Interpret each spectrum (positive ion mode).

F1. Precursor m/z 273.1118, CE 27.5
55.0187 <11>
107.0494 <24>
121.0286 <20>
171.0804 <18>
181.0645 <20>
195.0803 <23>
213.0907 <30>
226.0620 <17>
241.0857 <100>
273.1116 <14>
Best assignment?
The ion is C16H17O4+.
Fragment ions: m/z 273.1116 C16H17O4+ precursor; m/z 241.0857 C15H13O3+ (CH4O lost); m/z 226.0620 C14H10O3+•; m/z 213.0907 C14H13O2+ (C2H4O2 lost); m/z 195.0803 C14H11O+ (C2H6O3 lost); m/z 181.0645 C13H9O+ (C3H8O3 lost); m/z 171.0804 C12H11O+; m/z 121.0286 C7H5O2+; m/z 107.0494 C7H7O+; m/z 55.0187 C3H3O+

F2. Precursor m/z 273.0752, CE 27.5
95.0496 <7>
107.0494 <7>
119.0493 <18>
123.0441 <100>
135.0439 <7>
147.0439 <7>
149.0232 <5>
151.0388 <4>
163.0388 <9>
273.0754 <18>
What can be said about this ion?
Ion C15H13O5+, likely [M+H]+ of C15H12O5; structure open.
Candidates, with the chance of each: 3,4,9-Trihydroxypterocarpan, Oc1ccc2c(c1)OC1c3ccc(O)c(O)c3OCC21 as [M+H]+ 0.08; Robinetinidol, Oc1ccc2c(c1)OC(c1cc(O)c(O)c(O)c1)C(O)C2 as [M+H-H2O]+ 0.03; not listed 0.89
Fragment ions: m/z 273.0754 C15H13O5+ precursor; m/z 163.0388 C9H7O3+; m/z 151.0388 C8H7O3+; m/z 149.0232 C8H5O3+; m/z 147.0439 C9H7O2+; m/z 135.0439 C8H7O2+; m/z 123.0441 C7H7O2+; m/z 119.0493 C8H7O+; m/z 107.0494 C7H7O+; m/z 95.0496 C6H7O+

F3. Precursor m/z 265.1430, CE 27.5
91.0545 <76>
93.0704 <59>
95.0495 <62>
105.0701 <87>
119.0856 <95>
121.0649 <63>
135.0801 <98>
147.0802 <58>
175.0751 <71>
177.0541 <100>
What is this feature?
Level 4: C15H21O4+.
Fragment ions: m/z 177.0541 C10H9O3+ (C5H12O lost); m/z 175.0751 C11H11O2+ (C4H10O2 lost); m/z 147.0802 C10H11O+; m/z 135.0801 C9H11O+; m/z 121.0649 C8H9O+; m/z 119.0856 C9H11+; m/z 105.0701 C8H9+; m/z 95.0495 C6H7O+; m/z 93.0704 C7H9+; m/z 91.0545 C7H7+

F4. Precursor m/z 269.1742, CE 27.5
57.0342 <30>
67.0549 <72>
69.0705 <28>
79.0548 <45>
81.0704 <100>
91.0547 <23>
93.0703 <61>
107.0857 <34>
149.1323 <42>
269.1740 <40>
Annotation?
The ion is C15H25O4+.
Fragment ions: m/z 269.1740 C15H25O4+ precursor; m/z 149.1323 C11H17+; m/z 107.0857 C8H11+; m/z 93.0703 C7H9+; m/z 91.0547 C7H7+; m/z 81.0704 C6H9+; m/z 79.0548 C6H7+; m/z 69.0705 C5H9+; m/z 67.0549 C5H7+; m/z 57.0342 C3H5O+

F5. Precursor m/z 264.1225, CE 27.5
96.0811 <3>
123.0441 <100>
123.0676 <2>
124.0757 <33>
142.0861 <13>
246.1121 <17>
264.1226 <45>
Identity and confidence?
Ion C14H18NO4+, likely [M+H]+ of C14H17NO4; structure open.
Fragment ions: m/z 264.1226 C14H18NO4+ precursor; m/z 246.1121 C14H16NO3+ (H2O lost); m/z 142.0861 C7H12NO2+; m/z 124.0757 C7H10NO+; m/z 123.0441 C7H7O2+

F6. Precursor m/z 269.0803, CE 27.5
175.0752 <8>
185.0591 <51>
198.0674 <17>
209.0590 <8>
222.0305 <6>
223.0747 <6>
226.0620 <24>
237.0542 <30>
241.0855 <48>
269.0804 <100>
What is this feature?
The ion is C16H13O4+. Class: Phenanthrenes and derivatives.
Fragment ions: m/z 269.0804 C16H13O4+ precursor; m/z 241.0855 C15H13O3+ (CO lost); m/z 237.0542 C15H9O3+ (CH4O lost); m/z 226.0620 C14H10O3+•; m/z 223.0747 C15H11O2+ (CH2O2 lost); m/z 209.0590 C14H9O2+ (C2H4O2 lost); m/z 198.0674 C13H10O2+•; m/z 185.0591 C12H9O2+ (C4H4O2 lost)

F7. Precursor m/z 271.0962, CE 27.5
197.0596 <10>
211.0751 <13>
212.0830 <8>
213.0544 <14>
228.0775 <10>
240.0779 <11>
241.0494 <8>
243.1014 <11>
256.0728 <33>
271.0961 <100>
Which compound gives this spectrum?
The ion is C16H15O4+.
Fragment ions: m/z 271.0961 C16H15O4+ precursor; m/z 256.0728 C15H12O4+•; m/z 243.1014 C15H15O3+ (CO lost); m/z 241.0494 C14H9O4+ (C2H6 lost); m/z 240.0779 C15H12O3+•; m/z 228.0775 C14H12O3+•; m/z 213.0544 C13H9O3+ (C3H6O lost); m/z 212.0830 C14H12O2+•; m/z 211.0751 C14H11O2+ (C2H4O2 lost); m/z 197.0596 C13H9O2+ (C3H6O2 lost)

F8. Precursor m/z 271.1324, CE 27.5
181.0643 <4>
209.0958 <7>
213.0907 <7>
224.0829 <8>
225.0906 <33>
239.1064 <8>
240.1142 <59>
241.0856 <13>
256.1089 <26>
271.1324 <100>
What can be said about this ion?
The ion is C17H19O3+. Class: Phenanthrenes and derivatives.
Fragment ions: m/z 271.1324 C17H19O3+ precursor; m/z 256.1089 C16H16O3+•; m/z 241.0856 C15H13O3+ (C2H6 lost); m/z 240.1142 C16H16O2+•; m/z 239.1064 C16H15O2+ (CH4O lost); m/z 225.0906 C15H13O2+ (C2H6O lost); m/z 224.0829 C15H12O2+•; m/z 213.0907 C14H13O2+ (C3H6O lost); m/z 209.0958 C15H13O+ (C2H6O2 lost); m/z 181.0643 C13H9O+ (C4H10O2 lost)

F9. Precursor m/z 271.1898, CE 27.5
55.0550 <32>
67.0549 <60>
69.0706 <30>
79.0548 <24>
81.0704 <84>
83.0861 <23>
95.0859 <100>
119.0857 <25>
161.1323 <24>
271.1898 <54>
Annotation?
The ion is C15H27O4+.
Fragment ions: m/z 271.1898 C15H27O4+ precursor; m/z 161.1323 C12H17+; m/z 119.0857 C9H11+; m/z 95.0859 C7H11+; m/z 83.0861 C6H11+; m/z 81.0704 C6H9+; m/z 79.0548 C6H7+; m/z 69.0706 C5H9+; m/z 67.0549 C5H7+; m/z 55.0550 C4H7+

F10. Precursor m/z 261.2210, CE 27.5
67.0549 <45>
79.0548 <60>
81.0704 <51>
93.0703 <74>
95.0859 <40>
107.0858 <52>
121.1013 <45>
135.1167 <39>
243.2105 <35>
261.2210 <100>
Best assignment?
The ion is C18H29O+.
Fragment ions: m/z 261.2210 C18H29O+ precursor; m/z 243.2105 C18H27+ (H2O lost); m/z 135.1167 C10H15+; m/z 121.1013 C9H13+; m/z 107.0858 C8H11+; m/z 95.0859 C7H11+; m/z 93.0703 C7H9+; m/z 81.0704 C6H9+; m/z 79.0548 C6H7+; m/z 67.0549 C5H7+

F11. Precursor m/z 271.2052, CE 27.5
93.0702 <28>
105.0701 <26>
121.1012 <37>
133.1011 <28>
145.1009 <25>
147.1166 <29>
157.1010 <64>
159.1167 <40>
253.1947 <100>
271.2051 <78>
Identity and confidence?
The ion is C19H27O+. Class: Steroids and steroid derivatives.
Fragment ions: m/z 271.2051 C19H27O+ precursor; m/z 253.1947 C19H25+ (H2O lost); m/z 159.1167 C12H15+; m/z 157.1010 C12H13+; m/z 147.1166 C11H15+; m/z 145.1009 C11H13+; m/z 133.1011 C10H13+; m/z 121.1012 C9H13+; m/z 105.0701 C8H9+; m/z 93.0702 C7H9+

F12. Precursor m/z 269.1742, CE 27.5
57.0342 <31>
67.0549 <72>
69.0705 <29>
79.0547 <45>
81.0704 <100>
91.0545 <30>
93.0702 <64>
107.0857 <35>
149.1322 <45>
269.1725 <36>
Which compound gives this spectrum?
The ion is C15H25O4+.
Fragment ions: m/z 269.1725 C15H25O4+ precursor; m/z 149.1322 C11H17+; m/z 107.0857 C8H11+; m/z 93.0702 C7H9+; m/z 91.0545 C7H7+; m/z 81.0704 C6H9+; m/z 79.0547 C6H7+; m/z 69.0705 C5H9+; m/z 67.0549 C5H7+; m/z 57.0342 C3H5O+

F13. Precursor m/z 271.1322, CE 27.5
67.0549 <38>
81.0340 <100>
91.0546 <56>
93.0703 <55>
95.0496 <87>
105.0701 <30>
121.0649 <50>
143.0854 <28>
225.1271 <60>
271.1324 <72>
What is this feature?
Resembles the [M+H]+ spectrum of a known compound (CC1=C2CCC(C)C3(COC(c4ccoc4)C3=O)C2CC(=O)C1, m/z 315.1591); the precursor differs by -C2H4O. Likely C17H18O3, observed as [M+H]+. The link is tentative.
Fragment ions: m/z 271.1324 C17H19O3+ precursor; m/z 225.1271 C16H17O+ (CH2O2 lost); m/z 143.0854 C11H11+; m/z 121.0649 C8H9O+; m/z 105.0701 C8H9+; m/z 95.0496 C6H7O+; m/z 93.0703 C7H9+; m/z 91.0546 C7H7+; m/z 81.0340 C5H5O+

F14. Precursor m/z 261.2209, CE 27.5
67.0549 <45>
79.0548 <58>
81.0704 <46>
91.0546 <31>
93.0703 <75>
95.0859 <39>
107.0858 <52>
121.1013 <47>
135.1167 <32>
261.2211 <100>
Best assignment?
The ion is C18H29O+.
Fragment ions: m/z 261.2211 C18H29O+ precursor; m/z 135.1167 C10H15+; m/z 121.1013 C9H13+; m/z 107.0858 C8H11+; m/z 95.0859 C7H11+; m/z 93.0703 C7H9+; m/z 91.0546 C7H7+; m/z 81.0704 C6H9+; m/z 79.0548 C6H7+; m/z 67.0549 C5H7+

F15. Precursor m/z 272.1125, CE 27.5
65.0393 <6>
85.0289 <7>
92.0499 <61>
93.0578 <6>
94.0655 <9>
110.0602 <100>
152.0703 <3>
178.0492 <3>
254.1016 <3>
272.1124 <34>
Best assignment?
Ion C12H18NO6+, likely [M+H]+ of C12H17NO6; structure open.
Fragment ions: m/z 272.1124 C12H18NO6+ precursor; m/z 110.0602 C6H8NO+; m/z 94.0655 C6H8N+; m/z 92.0499 C6H6N+; m/z 85.0289 C4H5O2+; m/z 65.0393 C5H5+

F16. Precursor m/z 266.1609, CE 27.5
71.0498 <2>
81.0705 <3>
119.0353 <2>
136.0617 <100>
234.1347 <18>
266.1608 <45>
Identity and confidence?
Ion C12H20N5O2+, likely [M+H]+ of C12H19N5O2; structure open. Class: Imidazopyrimidines.
Fragment ions: m/z 266.1608 C12H20N5O2+ precursor; m/z 234.1347 C11H16N5O+ (CH4O lost); m/z 136.0617 C5H6N5+

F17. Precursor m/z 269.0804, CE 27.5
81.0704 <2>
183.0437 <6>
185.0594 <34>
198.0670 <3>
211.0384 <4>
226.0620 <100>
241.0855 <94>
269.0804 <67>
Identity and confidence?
The ion is C16H13O4+. Class: Phenanthrenes and derivatives.
Fragment ions: m/z 269.0804 C16H13O4+ precursor; m/z 241.0855 C15H13O3+ (CO lost); m/z 226.0620 C14H10O3+•; m/z 185.0594 C12H9O2+ (C4H4O2 lost); m/z 183.0437 C12H7O2+ (C4H6O2 lost)

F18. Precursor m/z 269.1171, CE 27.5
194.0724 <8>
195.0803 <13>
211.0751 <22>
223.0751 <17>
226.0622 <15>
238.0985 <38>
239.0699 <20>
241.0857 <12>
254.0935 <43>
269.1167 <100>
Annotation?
The ion is C17H17O3+.
Fragment ions: m/z 269.1167 C17H17O3+ precursor; m/z 254.0935 C16H14O3+•; m/z 241.0857 C15H13O3+ (C2H4 lost); m/z 239.0699 C15H11O3+ (C2H6 lost); m/z 238.0985 C16H14O2+•; m/z 226.0622 C14H10O3+•; m/z 223.0751 C15H11O2+ (C2H6O lost); m/z 211.0751 C14H11O2+ (C3H6O lost); m/z 195.0803 C14H11O+ (C3H6O2 lost); m/z 194.0724 C14H10O+•

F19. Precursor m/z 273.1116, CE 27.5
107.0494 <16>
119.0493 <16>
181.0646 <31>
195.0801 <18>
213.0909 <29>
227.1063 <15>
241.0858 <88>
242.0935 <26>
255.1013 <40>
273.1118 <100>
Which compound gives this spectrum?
Ion C16H17O4+, likely [M+H]+ of C16H16O4; structure open.
Fragment ions: m/z 273.1118 C16H17O4+ precursor; m/z 255.1013 C16H15O3+ (H2O lost); m/z 242.0935 C15H14O3+•; m/z 241.0858 C15H13O3+ (CH4O lost); m/z 227.1063 C15H15O2+ (CH2O2 lost); m/z 213.0909 C14H13O2+ (C2H4O2 lost); m/z 195.0801 C14H11O+ (C2H6O3 lost); m/z 181.0646 C13H9O+ (C3H8O3 lost); m/z 119.0493 C8H7O+; m/z 107.0494 C7H7O+

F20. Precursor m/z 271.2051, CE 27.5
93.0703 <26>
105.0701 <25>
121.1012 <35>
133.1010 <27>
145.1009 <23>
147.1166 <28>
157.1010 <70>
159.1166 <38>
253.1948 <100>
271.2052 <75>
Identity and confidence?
The ion is C19H27O+. Class: Steroids and steroid derivatives.
Fragment ions: m/z 271.2052 C19H27O+ precursor; m/z 253.1948 C19H25+ (H2O lost); m/z 159.1166 C12H15+; m/z 157.1010 C12H13+; m/z 147.1166 C11H15+; m/z 145.1009 C11H13+; m/z 133.1010 C10H13+; m/z 121.1012 C9H13+; m/z 105.0701 C8H9+; m/z 93.0703 C7H9+

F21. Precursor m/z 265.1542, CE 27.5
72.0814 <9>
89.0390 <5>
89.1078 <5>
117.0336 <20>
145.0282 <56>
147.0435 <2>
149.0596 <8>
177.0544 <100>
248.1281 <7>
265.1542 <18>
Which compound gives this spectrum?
Level 2: Feruloylputrescine | C14H20N2O3 | [M+H]+ | COc1cc(C=CC(=O)NCCCCN)ccc1O. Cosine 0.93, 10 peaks.
Fragment ions: m/z 265.1542 C14H21N2O3+ precursor; m/z 248.1281 C14H18NO3+ (NH3 lost); m/z 177.0544 C10H9O3+ feruloyl acylium; m/z 149.0596 C9H9O2+; m/z 145.0282 C9H5O2+; m/z 117.0336 C8H5O+; m/z 89.1078 C4H13N2+; m/z 89.0390 C7H5+; m/z 72.0814 C4H10N+

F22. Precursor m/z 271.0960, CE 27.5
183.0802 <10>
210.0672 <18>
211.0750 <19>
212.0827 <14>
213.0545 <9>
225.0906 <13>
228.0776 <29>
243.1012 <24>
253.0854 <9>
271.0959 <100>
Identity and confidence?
The ion is C16H15O4+.
Fragment ions: m/z 271.0959 C16H15O4+ precursor; m/z 253.0854 C16H13O3+ (H2O lost); m/z 243.1012 C15H15O3+ (CO lost); m/z 228.0776 C14H12O3+•; m/z 225.0906 C15H13O2+ (CH2O2 lost); m/z 213.0545 C13H9O3+ (C3H6O lost); m/z 212.0827 C14H12O2+•; m/z 211.0750 C14H11O2+ (C2H4O2 lost); m/z 210.0672 C14H10O2+•; m/z 183.0802 C13H11O+ (C3H4O3 lost)

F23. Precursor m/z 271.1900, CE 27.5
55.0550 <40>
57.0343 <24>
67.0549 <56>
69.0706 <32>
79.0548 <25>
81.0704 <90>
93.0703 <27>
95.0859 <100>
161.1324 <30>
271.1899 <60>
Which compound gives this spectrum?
The ion is C15H27O4+.
Fragment ions: m/z 271.1899 C15H27O4+ precursor; m/z 161.1324 C12H17+; m/z 95.0859 C7H11+; m/z 93.0703 C7H9+; m/z 81.0704 C6H9+; m/z 79.0548 C6H7+; m/z 69.0706 C5H9+; m/z 67.0549 C5H7+; m/z 57.0343 C3H5O+; m/z 55.0550 C4H7+

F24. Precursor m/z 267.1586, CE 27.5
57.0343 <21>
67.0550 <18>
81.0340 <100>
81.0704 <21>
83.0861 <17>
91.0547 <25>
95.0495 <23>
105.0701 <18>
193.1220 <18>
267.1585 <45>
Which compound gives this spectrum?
Ion C15H23O4+, likely [M+H]+ of C15H22O4; structure open.
Candidates for C15H22O4 [M+H]+, with the chance of each: O=C(CCCCCCCc1ccco1)OCC1CO1 (in silico) 0.14; not listed 0.86
Fragment ions: m/z 267.1585 C15H23O4+ precursor; m/z 193.1220 C12H17O2+ (C3H6O2 lost); m/z 105.0701 C8H9+; m/z 95.0495 C6H7O+; m/z 91.0547 C7H7+; m/z 83.0861 C6H11+; m/z 81.0704 C6H9+; m/z 81.0340 C5H5O+; m/z 67.0550 C5H7+; m/z 57.0343 C3H5O+

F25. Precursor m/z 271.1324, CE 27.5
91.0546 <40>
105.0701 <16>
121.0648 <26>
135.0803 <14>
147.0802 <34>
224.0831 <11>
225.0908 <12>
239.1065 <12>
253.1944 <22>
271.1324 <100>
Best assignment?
Tentative: E-Resveratrol trimethyl ether (C17H18O3, [M+H]+), COc1ccc(C=Cc2cc(OC)cc(OC)c2)cc1, or a close isomer. Class: Phenylpropanoids and polyketides > Stilbenes.
Fragment ions: m/z 271.1324 C17H19O3+ precursor; m/z 239.1065 C16H15O2+ (CH4O lost); m/z 225.0908 C15H13O2+ (C2H6O lost); m/z 224.0831 C15H12O2+•; m/z 147.0802 C10H11O+; m/z 135.0803 C9H11O+; m/z 121.0648 C8H9O+; m/z 105.0701 C8H9+; m/z 91.0546 C7H7+

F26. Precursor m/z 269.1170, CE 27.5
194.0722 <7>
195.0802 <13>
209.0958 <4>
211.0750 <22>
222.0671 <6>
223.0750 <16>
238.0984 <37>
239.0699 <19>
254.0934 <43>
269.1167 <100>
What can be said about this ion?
The ion is C17H17O3+.
Fragment ions: m/z 269.1167 C17H17O3+ precursor; m/z 254.0934 C16H14O3+•; m/z 239.0699 C15H11O3+ (C2H6 lost); m/z 238.0984 C16H14O2+•; m/z 223.0750 C15H11O2+ (C2H6O lost); m/z 222.0671 C15H10O2+•; m/z 211.0750 C14H11O2+ (C3H6O lost); m/z 209.0958 C15H13O+ (C2H4O2 lost); m/z 195.0802 C14H11O+ (C3H6O2 lost); m/z 194.0722 C14H10O+•

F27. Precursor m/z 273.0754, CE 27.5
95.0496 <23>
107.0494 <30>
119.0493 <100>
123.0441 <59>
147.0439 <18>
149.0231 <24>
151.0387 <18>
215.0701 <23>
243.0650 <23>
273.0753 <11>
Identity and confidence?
Ion C15H13O5+, likely [M+H]+ of C15H12O5; structure open.
Candidates for C15H12O5 [M+H]+, with the chance of each: BIDD:ER0071, O=C1c2c(O)cc(O)cc2OCC1c1ccc(O)cc1 0.36; not listed 0.64
Fragment ions: m/z 273.0753 C15H13O5+ precursor; m/z 243.0650 C14H11O4+ (CH2O lost); m/z 215.0701 C13H11O3+ (C2H2O2 lost); m/z 151.0387 C8H7O3+; m/z 149.0231 C8H5O3+; m/z 147.0439 C9H7O2+; m/z 123.0441 C7H7O2+; m/z 119.0493 C8H7O+; m/z 107.0494 C7H7O+; m/z 95.0496 C6H7O+

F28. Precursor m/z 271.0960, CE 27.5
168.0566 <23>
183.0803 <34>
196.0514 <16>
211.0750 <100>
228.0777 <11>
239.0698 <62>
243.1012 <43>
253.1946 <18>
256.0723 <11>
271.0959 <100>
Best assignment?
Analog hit: 3,4,6-trimethoxyphenanthrene-2,7-diol | COc1cc2c(ccc3cc(O)c(OC)c(OC)c32)cc1O | [M+H]+ | delta -30.0106 | -CH2O. Likely C16H14O4, observed as [M+H]+. Treat the relationship as a lead only.
Fragment ions: m/z 271.0959 C16H15O4+ precursor; m/z 256.0723 C15H12O4+•; m/z 243.1012 C15H15O3+ (CO lost); m/z 239.0698 C15H11O3+ (CH4O lost); m/z 228.0777 C14H12O3+•; m/z 211.0750 C14H11O2+ (C2H4O2 lost); m/z 196.0514 C13H8O2+•; m/z 183.0803 C13H11O+ (C3H4O3 lost); m/z 168.0566 C12H8O+•

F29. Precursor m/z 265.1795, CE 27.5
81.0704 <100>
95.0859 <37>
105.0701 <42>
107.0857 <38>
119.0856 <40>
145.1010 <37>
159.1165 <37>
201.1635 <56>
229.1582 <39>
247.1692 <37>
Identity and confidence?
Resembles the [M+H-2H2O]+ spectrum of FA 18:2;O3 (m/z 293.2111); the precursor differs by -C2H4. That gives C16H25O3+. The scaffold is a hypothesis.
Fragment ions: m/z 247.1692 C16H23O2+ (H2O lost); m/z 229.1582 C16H21O+ (2 H2O lost); m/z 201.1635 C15H21+ (CH2O2 + H2O lost); m/z 159.1165 C12H15+; m/z 145.1010 C11H13+; m/z 119.0856 C9H11+; m/z 107.0857 C8H11+; m/z 105.0701 C8H9+; m/z 95.0859 C7H11+; m/z 81.0704 C6H9+

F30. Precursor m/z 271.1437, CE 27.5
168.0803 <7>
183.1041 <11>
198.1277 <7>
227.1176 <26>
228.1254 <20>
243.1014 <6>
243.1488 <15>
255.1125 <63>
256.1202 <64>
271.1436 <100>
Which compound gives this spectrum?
Ion C16H19N2O2+, likely [M+H]+ of C16H18N2O2; structure open.
Fragment ions: m/z 271.1436 C16H19N2O2+ precursor; m/z 256.1202 C15H16N2O2+•; m/z 255.1125 C15H15N2O2+ (CH4 lost); m/z 243.1488 C15H19N2O+ (CO lost); m/z 228.1254 C14H16N2O+•; m/z 227.1176 C14H15N2O+ (C2H4O lost); m/z 198.1277 C14H16N+ (C2H3NO2 lost); m/z 183.1041 C13H13N+•; m/z 168.0803 C12H10N+

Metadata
Source given for the study: Dioscorea bulbifera
Mass spectrometer: Q Exactive
Data set: Reference metabolome of Dioscorea bulbifera, several tissues, redundant spectra removed
